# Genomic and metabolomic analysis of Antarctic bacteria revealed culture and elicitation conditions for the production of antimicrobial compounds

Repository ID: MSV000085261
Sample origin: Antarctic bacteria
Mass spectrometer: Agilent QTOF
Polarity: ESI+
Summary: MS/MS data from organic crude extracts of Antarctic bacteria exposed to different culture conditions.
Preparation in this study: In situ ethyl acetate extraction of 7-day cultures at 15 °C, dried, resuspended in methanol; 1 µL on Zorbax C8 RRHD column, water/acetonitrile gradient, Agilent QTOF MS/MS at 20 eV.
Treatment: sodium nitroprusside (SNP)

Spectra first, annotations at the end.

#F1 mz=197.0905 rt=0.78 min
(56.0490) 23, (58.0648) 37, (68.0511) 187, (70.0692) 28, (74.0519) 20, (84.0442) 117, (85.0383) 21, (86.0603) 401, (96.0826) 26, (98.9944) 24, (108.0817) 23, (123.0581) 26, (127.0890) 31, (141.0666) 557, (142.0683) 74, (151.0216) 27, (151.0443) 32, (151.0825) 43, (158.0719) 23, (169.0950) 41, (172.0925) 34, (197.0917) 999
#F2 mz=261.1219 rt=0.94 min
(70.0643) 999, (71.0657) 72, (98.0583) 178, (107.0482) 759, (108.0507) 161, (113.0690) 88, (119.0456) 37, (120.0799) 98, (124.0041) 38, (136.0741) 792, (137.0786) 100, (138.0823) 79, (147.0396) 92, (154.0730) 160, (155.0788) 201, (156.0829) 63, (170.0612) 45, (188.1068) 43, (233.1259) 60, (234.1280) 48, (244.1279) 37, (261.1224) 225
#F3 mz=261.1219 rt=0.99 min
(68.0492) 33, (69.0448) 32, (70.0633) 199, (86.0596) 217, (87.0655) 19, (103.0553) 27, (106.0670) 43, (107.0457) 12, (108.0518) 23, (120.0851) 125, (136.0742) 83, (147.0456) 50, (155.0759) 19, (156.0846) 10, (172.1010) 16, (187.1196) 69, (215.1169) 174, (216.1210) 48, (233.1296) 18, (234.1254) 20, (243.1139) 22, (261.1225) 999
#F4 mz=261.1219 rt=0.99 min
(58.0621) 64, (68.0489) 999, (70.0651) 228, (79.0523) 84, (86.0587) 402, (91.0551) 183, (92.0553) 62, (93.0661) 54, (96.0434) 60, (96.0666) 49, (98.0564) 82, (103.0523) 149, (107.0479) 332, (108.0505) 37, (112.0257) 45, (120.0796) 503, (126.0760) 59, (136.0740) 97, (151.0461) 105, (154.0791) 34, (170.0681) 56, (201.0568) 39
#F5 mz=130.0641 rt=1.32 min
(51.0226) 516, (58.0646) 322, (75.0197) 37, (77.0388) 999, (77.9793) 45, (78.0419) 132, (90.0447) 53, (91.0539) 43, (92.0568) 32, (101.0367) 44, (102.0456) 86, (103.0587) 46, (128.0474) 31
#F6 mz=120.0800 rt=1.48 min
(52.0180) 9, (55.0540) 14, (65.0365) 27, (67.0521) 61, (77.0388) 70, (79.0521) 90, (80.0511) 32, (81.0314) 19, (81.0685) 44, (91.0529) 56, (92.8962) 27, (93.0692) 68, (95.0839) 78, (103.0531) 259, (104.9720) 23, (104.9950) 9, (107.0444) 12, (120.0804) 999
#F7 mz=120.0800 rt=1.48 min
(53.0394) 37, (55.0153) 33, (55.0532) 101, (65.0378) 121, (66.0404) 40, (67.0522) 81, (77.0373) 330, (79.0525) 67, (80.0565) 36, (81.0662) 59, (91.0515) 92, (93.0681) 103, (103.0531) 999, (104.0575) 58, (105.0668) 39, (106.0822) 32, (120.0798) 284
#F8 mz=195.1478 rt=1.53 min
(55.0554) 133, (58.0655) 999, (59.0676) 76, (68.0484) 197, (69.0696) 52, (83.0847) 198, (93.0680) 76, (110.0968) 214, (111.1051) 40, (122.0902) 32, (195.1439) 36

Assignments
F1 (197.0905): Ion formula C9H13N2O3+; adduct and structure open.
Fragment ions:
- 197.0917 precursor
- 169.0950 C8H13N2O2+
- 141.0666 C6H9N2O2+
- 108.0817 C7H10N+
- 86.0603 C4H8NO+
- 84.0442 C4H6NO+
- 58.0648 C3H8N+
- 56.0490 C3H6N+
Possible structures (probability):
- CC=C1NC(=O)C2CC(O)CN2C1=O as [M+H]+ (in silico) 11%
- O=C1NC(CCO)C(=O)N2CC(O)CC12 as [M+H-H2O]+ 5%
- not listed 84%
F2 (261.1219): Formula C14H16N2O3, ion [M+H]+. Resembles cyclo(tyrosyl-prolyl) (O=C1C(Cc2ccc(O)cc2)N=C(O)C2CCCN12) but not peak for peak; possibly an isomer.
Fragment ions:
- 261.1224 precursor
- 233.1259 C13H17N2O2+
- 188.1068 C12H14NO+
- 136.0741 C8H10NO+
- 119.0456 C3H7N2O3+
- 113.0690 C5H9N2O+
- 107.0482 C7H7O+
- 98.0583 C5H8NO+
- 70.0643 C4H8N+
F3 (261.1219): Likely formula C14H16N2O3 ([M+H]+, ion C14H17N2O3+).
Fragment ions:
- 261.1225 precursor
- 243.1139 C14H15N2O2+
- 233.1296 C13H17N2O2+
- 215.1169 C13H15N2O+
- 136.0742 C8H10NO+
- 107.0457 C2H7N2O3+
- 103.0553 C8H7+
- 86.0596 C4H8NO+
- 70.0633 C4H8N+
- 69.0448 C3H5N2+
- 68.0492 C4H6N+
Possible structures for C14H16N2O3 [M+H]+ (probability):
- cyclo(-L-Phe-D-6-Hyp), O=C1C(Cc2ccccc2)N=C(O)C2(O)CCCN12 15%
- cyclo(Phe-4-Hyp), O=C1C(Cc2ccccc2)N=C(O)C2CC(O)CN12 15%
- cyclo(tyrosyl-prolyl), O=C1NC(Cc2ccc(O)cc2)C(=O)N2CCCC12 9%
- not listed 61%
F4 (261.1219): Likely formula C14H16N2O3 ([M+H]+, ion C14H17N2O3+).
Fragment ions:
- 136.0740 C8H10NO+
- 120.0796 C8H10N+
- 107.0479 C7H7O+
- 103.0523 C8H7+
- 96.0434 C5H6NO+
- 93.0661 C2H9N2O2+
- 91.0551 C7H7+
- 86.0587 C4H8NO+
- 70.0651 C4H8N+
- 68.0489 C4H6N+
Possible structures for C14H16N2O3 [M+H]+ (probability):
- cyclo(Phe-4-Hyp), O=C1C(Cc2ccccc2)N=C(O)C2CC(O)CN12 41%
- cyclo(-L-Phe-D-6-Hyp), O=C1C(Cc2ccccc2)N=C(O)C2(O)CCCN12 21%
- O=C1NC(Cc2ccccc2)C(=O)N2CCC(O)C12 7%
- 3S-hydroxylcyclo(S-Pro-S-Phe), O=C1NC(Cc2ccccc2)C(=O)N2C(O)CCC12 6%
- not listed 25%
F5 (130.0641): Ion formula C9H8N+; adduct and structure open.
Fragment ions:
- 101.0367 C8H5+
- 91.0539 C7H7+
- 77.0388 C6H5+
- 51.0226 C4H3+
F6 (120.0800): Ion formula C8H10N+; adduct and structure open.
Fragment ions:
- 120.0804 precursor
- 103.0531 C8H7+
- 93.0692 C7H9+
- 91.0529 C7H7+
- 81.0685 C6H9+
- 77.0388 C6H5+
- 55.0540 C4H7+
F7 (120.0800): Ion formula C8H10N+; adduct and structure open. Estimated probability 1.00.
Fragment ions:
- 120.0798 precursor
- 103.0531 C8H7+
- 93.0681 C7H9+
- 79.0525 C6H7+
- 77.0373 C6H5+
- 65.0378 C5H5+
- 55.0532 C4H7+
F8 (195.1478): Ion formula C11H19N2O+; adduct and structure open. Estimated probability 1.00.
Fragment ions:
- 110.0968 C7H12N+
- 93.0680 C7H9+
- 83.0847 C6H11+
- 69.0696 C5H9+
- 68.0484 C4H6N+
- 58.0655 C3H8N+
- 55.0554 C4H7+
